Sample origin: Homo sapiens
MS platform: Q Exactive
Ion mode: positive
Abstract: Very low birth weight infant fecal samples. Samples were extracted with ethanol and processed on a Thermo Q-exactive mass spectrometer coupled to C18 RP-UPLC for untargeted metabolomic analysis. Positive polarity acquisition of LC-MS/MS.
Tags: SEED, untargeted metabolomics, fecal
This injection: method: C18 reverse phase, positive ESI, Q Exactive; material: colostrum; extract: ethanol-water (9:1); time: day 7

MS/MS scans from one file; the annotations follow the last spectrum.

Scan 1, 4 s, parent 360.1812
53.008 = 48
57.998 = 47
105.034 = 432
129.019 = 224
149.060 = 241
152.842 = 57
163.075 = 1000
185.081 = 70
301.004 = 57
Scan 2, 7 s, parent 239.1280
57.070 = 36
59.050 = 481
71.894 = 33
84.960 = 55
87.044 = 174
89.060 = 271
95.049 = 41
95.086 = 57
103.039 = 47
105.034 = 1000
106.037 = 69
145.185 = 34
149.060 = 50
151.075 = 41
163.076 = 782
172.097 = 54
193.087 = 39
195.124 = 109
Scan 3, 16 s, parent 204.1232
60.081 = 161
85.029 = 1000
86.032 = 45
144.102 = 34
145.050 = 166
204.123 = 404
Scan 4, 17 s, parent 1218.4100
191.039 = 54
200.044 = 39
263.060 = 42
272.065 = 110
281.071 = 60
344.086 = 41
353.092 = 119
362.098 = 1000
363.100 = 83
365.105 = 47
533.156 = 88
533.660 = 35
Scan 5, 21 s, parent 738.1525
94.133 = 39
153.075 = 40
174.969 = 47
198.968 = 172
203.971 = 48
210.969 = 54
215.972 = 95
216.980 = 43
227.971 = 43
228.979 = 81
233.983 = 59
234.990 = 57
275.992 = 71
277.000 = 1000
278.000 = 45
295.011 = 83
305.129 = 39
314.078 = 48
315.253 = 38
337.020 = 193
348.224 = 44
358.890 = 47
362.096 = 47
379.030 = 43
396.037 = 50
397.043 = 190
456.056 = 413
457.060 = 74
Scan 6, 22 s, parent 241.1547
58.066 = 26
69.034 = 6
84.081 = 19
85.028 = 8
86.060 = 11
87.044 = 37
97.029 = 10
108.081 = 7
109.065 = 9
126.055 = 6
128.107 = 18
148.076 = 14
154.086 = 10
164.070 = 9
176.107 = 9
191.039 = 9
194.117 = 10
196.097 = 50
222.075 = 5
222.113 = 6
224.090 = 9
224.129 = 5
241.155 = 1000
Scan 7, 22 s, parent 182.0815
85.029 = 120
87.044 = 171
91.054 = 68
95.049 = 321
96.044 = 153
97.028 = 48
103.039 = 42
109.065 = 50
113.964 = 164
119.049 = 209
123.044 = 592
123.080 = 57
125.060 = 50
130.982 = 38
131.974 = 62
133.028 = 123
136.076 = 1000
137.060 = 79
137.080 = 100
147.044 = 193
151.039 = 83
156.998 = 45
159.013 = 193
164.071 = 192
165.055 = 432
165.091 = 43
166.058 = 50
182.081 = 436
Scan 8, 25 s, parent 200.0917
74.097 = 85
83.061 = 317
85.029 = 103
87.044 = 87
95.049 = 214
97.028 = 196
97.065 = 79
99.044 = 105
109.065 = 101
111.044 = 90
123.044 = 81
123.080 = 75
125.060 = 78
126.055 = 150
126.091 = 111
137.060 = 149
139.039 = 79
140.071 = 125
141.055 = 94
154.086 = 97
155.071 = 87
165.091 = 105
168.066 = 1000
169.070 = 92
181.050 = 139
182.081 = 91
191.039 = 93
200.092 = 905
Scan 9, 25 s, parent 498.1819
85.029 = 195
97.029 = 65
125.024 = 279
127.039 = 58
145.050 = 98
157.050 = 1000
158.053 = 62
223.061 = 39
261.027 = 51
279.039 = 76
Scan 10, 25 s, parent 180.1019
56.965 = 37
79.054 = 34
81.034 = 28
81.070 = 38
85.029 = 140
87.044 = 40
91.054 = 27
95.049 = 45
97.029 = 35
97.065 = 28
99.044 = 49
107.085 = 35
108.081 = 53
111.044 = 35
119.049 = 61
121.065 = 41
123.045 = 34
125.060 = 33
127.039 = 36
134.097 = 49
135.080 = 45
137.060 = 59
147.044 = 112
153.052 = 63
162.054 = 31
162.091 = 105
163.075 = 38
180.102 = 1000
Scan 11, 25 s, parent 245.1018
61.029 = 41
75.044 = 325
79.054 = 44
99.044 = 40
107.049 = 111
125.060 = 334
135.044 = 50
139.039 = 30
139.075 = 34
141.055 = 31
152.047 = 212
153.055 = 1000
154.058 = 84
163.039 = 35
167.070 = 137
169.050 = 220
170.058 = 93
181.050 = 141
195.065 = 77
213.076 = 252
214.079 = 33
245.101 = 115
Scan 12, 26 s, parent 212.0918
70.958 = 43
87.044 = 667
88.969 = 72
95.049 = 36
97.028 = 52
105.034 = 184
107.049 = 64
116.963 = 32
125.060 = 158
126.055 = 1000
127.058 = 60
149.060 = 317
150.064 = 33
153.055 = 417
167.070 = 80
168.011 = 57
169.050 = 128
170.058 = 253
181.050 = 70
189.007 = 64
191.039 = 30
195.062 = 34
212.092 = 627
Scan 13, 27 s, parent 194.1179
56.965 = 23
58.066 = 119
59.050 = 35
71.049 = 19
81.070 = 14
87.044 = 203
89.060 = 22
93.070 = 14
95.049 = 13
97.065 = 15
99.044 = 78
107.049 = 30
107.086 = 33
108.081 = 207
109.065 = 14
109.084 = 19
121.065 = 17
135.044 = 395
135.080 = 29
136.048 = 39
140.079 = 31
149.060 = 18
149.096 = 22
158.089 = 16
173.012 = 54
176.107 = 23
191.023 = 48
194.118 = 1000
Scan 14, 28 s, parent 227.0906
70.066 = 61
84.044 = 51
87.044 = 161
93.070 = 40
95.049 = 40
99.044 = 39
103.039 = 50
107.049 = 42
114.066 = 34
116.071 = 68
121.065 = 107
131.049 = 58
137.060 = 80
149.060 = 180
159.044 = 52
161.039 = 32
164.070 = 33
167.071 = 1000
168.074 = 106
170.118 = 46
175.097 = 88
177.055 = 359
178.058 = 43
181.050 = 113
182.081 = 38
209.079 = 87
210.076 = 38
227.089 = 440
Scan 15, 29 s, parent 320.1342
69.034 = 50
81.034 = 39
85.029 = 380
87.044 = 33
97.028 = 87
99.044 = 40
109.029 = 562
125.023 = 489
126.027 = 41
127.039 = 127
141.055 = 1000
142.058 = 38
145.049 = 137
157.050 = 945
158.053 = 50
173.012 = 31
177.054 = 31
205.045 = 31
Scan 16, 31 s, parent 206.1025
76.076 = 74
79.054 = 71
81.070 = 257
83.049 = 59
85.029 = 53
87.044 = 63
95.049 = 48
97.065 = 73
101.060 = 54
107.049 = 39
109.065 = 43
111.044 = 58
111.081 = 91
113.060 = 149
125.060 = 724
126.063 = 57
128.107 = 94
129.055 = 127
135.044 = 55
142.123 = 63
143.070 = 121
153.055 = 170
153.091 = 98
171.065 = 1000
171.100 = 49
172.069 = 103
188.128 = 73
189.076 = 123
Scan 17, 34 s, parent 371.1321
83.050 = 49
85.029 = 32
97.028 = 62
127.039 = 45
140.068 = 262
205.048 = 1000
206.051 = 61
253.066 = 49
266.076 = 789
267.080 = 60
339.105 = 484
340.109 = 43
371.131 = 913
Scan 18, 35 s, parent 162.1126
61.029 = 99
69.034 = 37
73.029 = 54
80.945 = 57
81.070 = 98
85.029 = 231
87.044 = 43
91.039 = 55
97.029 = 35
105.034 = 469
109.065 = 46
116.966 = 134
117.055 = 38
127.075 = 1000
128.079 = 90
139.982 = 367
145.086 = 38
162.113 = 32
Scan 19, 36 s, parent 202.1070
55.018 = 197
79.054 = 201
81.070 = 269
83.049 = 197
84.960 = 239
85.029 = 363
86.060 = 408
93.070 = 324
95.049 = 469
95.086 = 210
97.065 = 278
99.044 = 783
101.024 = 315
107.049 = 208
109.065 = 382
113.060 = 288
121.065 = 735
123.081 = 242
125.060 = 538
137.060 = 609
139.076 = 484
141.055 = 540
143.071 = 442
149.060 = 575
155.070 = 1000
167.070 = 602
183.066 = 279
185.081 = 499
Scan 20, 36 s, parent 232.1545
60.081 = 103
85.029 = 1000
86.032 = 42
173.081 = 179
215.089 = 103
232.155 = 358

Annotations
1 (360.1812): Likely formula C20H22O5 ([M+NH4]+, ion C20H26NO5+).
Ranked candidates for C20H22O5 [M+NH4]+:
- Di(propylene glycol) dibenzoate, CC(COCC(C)OC(=O)c1ccccc1)OC(=O)c1ccccc1 (30%)
- 2-(2-benzoyloxypropoxy)propyl benzoate, CC(COC(=O)c1ccccc1)OCC(C)OC(=O)c1ccccc1 (14%)
- 3-(3-benzoyloxypropoxy)propyl benzoate, O=C(OCCCOCCCOC(=O)c1ccccc1)c1ccccc1 (8%)
- 2-(1-benzoyloxypropan-2-yloxy)propyl benzoate, CC(COC(=O)c1ccccc1)OC(C)COC(=O)c1ccccc1 (7%)
- something else (41%)
Assigned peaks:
- m/z 185.081 C9H13O4+
- m/z 163.075 C10H11O2+
- m/z 149.060 C9H9O2+
- m/z 129.019 C5H5O4+
- m/z 105.034 C7H5O+
2 (239.1280): Likely formula C13H18O4 ([M+H]+, ion C13H19O4+).
Ranked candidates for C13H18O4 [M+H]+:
- 2-[2-(2-methoxyethoxy)ethoxy]-1-phenylethanone, COCCOCCOCC(=O)c1ccccc1 (14%)
- 1-(2-hydroxypropoxy)propan-2-yl benzoate, CC(O)COCC(C)OC(=O)c1ccccc1 (9%)
- something else (77%)
Assigned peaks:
- m/z 163.076 C10H11O2+
- m/z 151.075 C9H11O2+
- m/z 149.060 C9H9O2+
- m/z 105.034 C7H5O+
- m/z 103.039 C4H7O3+
- m/z 95.086 C7H11+
- m/z 95.049 C6H7O+
- m/z 89.060 C4H9O2+
- m/z 87.044 C4H7O2+
- m/z 59.050 C3H7O+
3 (204.1232): C9H18NO4, seen as [M]+. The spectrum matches Acetylcarnitine, CC(=O)OC(CC(=O)O)C[N+](C)(C)C (MSI level 2).
Assigned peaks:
- m/z 204.123 precursor
- m/z 145.050 C6H9O4+ (*CC(CC(=O)O)OC(C)=O)
- m/z 144.102 C7H14NO2+
- m/z 85.029 C4H5O2+ acylcarnitine marker
- m/z 60.081 C3H10N+ protonated trimethylamine
4 (1218.4100): No confident match or formula.
5 (738.1525): Unknown.
6 (241.1547): The ion is C12H21N2O3+.
Assigned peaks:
- m/z 241.155 precursor
- m/z 224.129 C12H18NO3+
- m/z 196.097 C10H14NO3+
- m/z 194.117 C11H16NO2+
- m/z 176.107 C11H14NO+
- m/z 164.070 C9H10NO2+
- m/z 154.086 C8H12NO2+
- m/z 148.076 C9H10NO+
- m/z 128.107 C7H14NO+
- m/z 126.055 C6H8NO2+
- m/z 109.065 C7H9O+
- m/z 108.081 C7H10N+
- m/z 97.029 C5H5O2+
- m/z 87.044 C4H7O2+
- m/z 86.060 C4H8NO+
- m/z 85.028 C4H5O2+
- m/z 84.081 C5H10N+
- m/z 69.034 C4H5O+
- m/z 58.066 C3H8N+
7 (182.0815): Level 3: C9H11NO3 | [M+H]+ | Tyrosine or isomer | NC(Cc1ccc(O)cc1)C(=O)O.
Assigned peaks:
- m/z 182.081 precursor
- m/z 165.055 C9H9O3+
- m/z 147.044 C9H7O2+
- m/z 137.060 C8H9O2+
- m/z 136.076 C8H10NO+
- m/z 123.044 C7H7O2+
- m/z 119.049 C8H7O+
- m/z 109.065 C7H9O+
- m/z 95.049 C6H7O+
- m/z 91.054 C7H7+
8 (200.0917): The ion is C9H14NO4+.
Assigned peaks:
- m/z 200.092 precursor
- m/z 182.081 C9H12NO3+
- m/z 168.066 C8H10NO3+
- m/z 155.071 C8H11O3+
- m/z 154.086 C8H12NO2+
- m/z 141.055 C7H9O3+
- m/z 140.071 C7H10NO2+
- m/z 139.039 C7H7O3+
- m/z 137.060 C8H9O2+
- m/z 126.091 C7H12NO+
- m/z 126.055 C6H8NO2+
- m/z 125.060 C7H9O2+
- m/z 123.044 C7H7O2+
- m/z 111.044 C6H7O2+
- m/z 109.065 C7H9O+
- m/z 99.044 C5H7O2+
- m/z 97.065 C6H9O+
- m/z 97.028 C5H5O2+
- m/z 95.049 C6H7O+
- m/z 87.044 C4H7O2+
- m/z 85.029 C4H5O2+
9 (498.1819): Likely formula C19H28O14 ([M+NH4]+, ion C19H32NO14+).
Ranked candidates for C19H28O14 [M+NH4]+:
- COc1cc(OC2OC(COC3OC(CO)C(O)C(O)C3O)C(O)C(O)C2O)cc(O)c1O (in silico) (9%)
- COc1c(O)cc(OC2OC(COC3OC(CO)C(O)C(O)C3O)C(O)C(O)C2O)cc1O (in silico) (4%)
- something else (87%)
Assigned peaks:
- m/z 157.050 C7H9O4+
- m/z 145.050 C6H9O4+
- m/z 127.039 C6H7O3+
- m/z 125.024 C6H5O3+
- m/z 97.029 C5H5O2+
- m/z 85.029 C4H5O2+
10 (180.1019): Ion C10H14NO2+; neutral C10H13NO2, RDBE 5; structure open.
Assigned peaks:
- m/z 180.102 precursor
- m/z 163.075 C10H11O2+
- m/z 162.091 C10H12NO+
- m/z 137.060 C8H9O2+
- m/z 134.097 C9H12N+
- m/z 125.060 C7H9O2+
- m/z 123.045 C7H7O2+
- m/z 121.065 C8H9O+
- m/z 119.049 C8H7O+
- m/z 111.044 C6H7O2+
- m/z 108.081 C7H10N+
- m/z 107.085 C8H11+
- m/z 99.044 C5H7O2+
- m/z 97.065 C6H9O+
- m/z 97.029 C5H5O2+
- m/z 95.049 C6H7O+
- m/z 91.054 C7H7+
- m/z 87.044 C4H7O2+
- m/z 85.029 C4H5O2+
- m/z 81.070 C6H9+
- m/z 81.034 C5H5O+
- m/z 79.054 C6H7+
11 (245.1018): Likely formula C11H16O6 ([M+H]+, ion C11H17O6+).
Assigned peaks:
- m/z 245.101 precursor
- m/z 213.076 C10H13O5+
- m/z 195.065 C10H11O4+
- m/z 181.050 C9H9O4+
- m/z 169.050 C8H9O4+
- m/z 167.070 C9H11O3+
- m/z 153.055 C8H9O3+
- m/z 152.047 C8H8O3+•
- m/z 135.044 C8H7O2+
- m/z 125.060 C7H9O2+
- m/z 107.049 C7H7O+
- m/z 79.054 C6H7+
- m/z 75.044 C3H7O2+
- m/z 61.029 C2H5O2+
12 (212.0918): The ion is C10H14NO4+.
Ranked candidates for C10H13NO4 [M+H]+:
- 4-(3-hydroxy-2-methyl-4-oxo-1-pyridinyl)butanoic acid, Cc1c(O)c(=O)ccn1CCCC(=O)O (26%)
- something else (74%)
Assigned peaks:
- m/z 212.092 precursor
- m/z 181.050 C9H9O4+
- m/z 170.058 C8H10O4+•
- m/z 169.050 C8H9O4+
- m/z 167.070 C9H11O3+
- m/z 153.055 C8H9O3+
- m/z 149.060 C9H9O2+
- m/z 126.055 C6H8NO2+
- m/z 125.060 C7H9O2+
- m/z 107.049 C7H7O+
- m/z 105.034 C7H5O+
- m/z 97.028 C5H5O2+
- m/z 87.044 C4H7O2+
13 (194.1179): The ion is C11H16NO2+.
Assigned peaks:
- m/z 194.118 precursor
- m/z 176.107 C11H14NO+
- m/z 149.096 C10H13O+
- m/z 149.060 C9H9O2+
- m/z 135.044 C8H7O2+
- m/z 121.065 C8H9O+
- m/z 108.081 C7H10N+
- m/z 107.086 C8H11+
- m/z 107.049 C7H7O+
- m/z 99.044 C5H7O2+
- m/z 87.044 C4H7O2+
- m/z 71.049 C4H7O+
- m/z 59.050 C3H7O+
- m/z 58.066 C3H8N+
14 (227.0906): Likely formula C11H14O5 ([M+H]+, ion C11H15O5+). (p = 0.95).
Assigned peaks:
- m/z 227.089 precursor
- m/z 181.050 C9H9O4+
- m/z 177.055 C10H9O3+
- m/z 167.071 C9H11O3+
- m/z 159.044 C10H7O2+
- m/z 149.060 C9H9O2+
- m/z 137.060 C8H9O2+
- m/z 131.049 C9H7O+
- m/z 121.065 C8H9O+
- m/z 107.049 C7H7O+
- m/z 103.039 C4H7O3+
- m/z 95.049 C6H7O+
- m/z 93.070 C7H9+
- m/z 87.044 C4H7O2+
15 (320.1342): The ion is C13H22NO8+. Class: Organooxygen compounds.
Assigned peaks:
- m/z 157.050 C7H9O4+
- m/z 145.049 C6H9O4+
- m/z 141.055 C7H9O3+
- m/z 127.039 C6H7O3+
- m/z 125.023 C6H5O3+
- m/z 109.029 C6H5O2+
- m/z 97.028 C5H5O2+
- m/z 85.029 C4H5O2+
- m/z 69.034 C4H5O+
16 (206.1025): Likely formula C8H12O5 ([M+NH4]+, ion C8H16NO5+).
Assigned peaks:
- m/z 189.076 C8H13O5+
- m/z 171.065 C8H11O4+
- m/z 153.055 C8H9O3+
- m/z 143.070 C7H11O3+
- m/z 135.044 C8H7O2+
- m/z 129.055 C6H9O3+
- m/z 125.060 C7H9O2+
- m/z 113.060 C6H9O2+
- m/z 111.081 C7H11O+
- m/z 111.044 C6H7O2+
- m/z 109.065 C7H9O+
- m/z 101.060 C5H9O2+
- m/z 97.065 C6H9O+
- m/z 95.049 C6H7O+
- m/z 87.044 C4H7O2+
- m/z 85.029 C4H5O2+
- m/z 83.049 C5H7O+
- m/z 81.070 C6H9+
- m/z 79.054 C6H7+
17 (371.1321): Unknown.
18 (162.1126): Likely formula C7H12O3 ([M+NH4]+, ion C7H16NO3+). (p = 0.94).
Assigned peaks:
- m/z 162.113 precursor
- m/z 127.075 C7H11O2+
- m/z 109.065 C7H9O+
- m/z 91.039 C3H7O3+
- m/z 87.044 C4H7O2+
- m/z 85.029 C4H5O2+
- m/z 81.070 C6H9+
- m/z 73.029 C3H5O2+
- m/z 61.029 C2H5O2+
19 (202.1070): The ion is C9H16NO4+. (p = 0.99).
Assigned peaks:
- m/z 185.081 C9H13O4+
- m/z 167.070 C9H11O3+
- m/z 155.070 C8H11O3+
- m/z 149.060 C9H9O2+
- m/z 143.071 C7H11O3+
- m/z 141.055 C7H9O3+
- m/z 139.076 C8H11O2+
- m/z 137.060 C8H9O2+
- m/z 125.060 C7H9O2+
- m/z 121.065 C8H9O+
- m/z 113.060 C6H9O2+
- m/z 109.065 C7H9O+
- m/z 107.049 C7H7O+
- m/z 101.024 C4H5O3+
- m/z 99.044 C5H7O2+
- m/z 97.065 C6H9O+
- m/z 95.086 C7H11+
- m/z 95.049 C6H7O+
- m/z 93.070 C7H9+
- m/z 85.029 C4H5O2+
- m/z 83.049 C5H7O+
- m/z 81.070 C6H9+
- m/z 79.054 C6H7+
- m/z 55.018 C3H3O+
20 (232.1545): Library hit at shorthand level: CAR 4:0 | C11H21NO4 | [M+H]+. Branching and the place of the chain on the backbone are not determined.
Assigned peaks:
- m/z 232.155 precursor
- m/z 173.081 C8H13O4+
- m/z 85.029 C4H5O2+
- m/z 60.081 C3H10N+
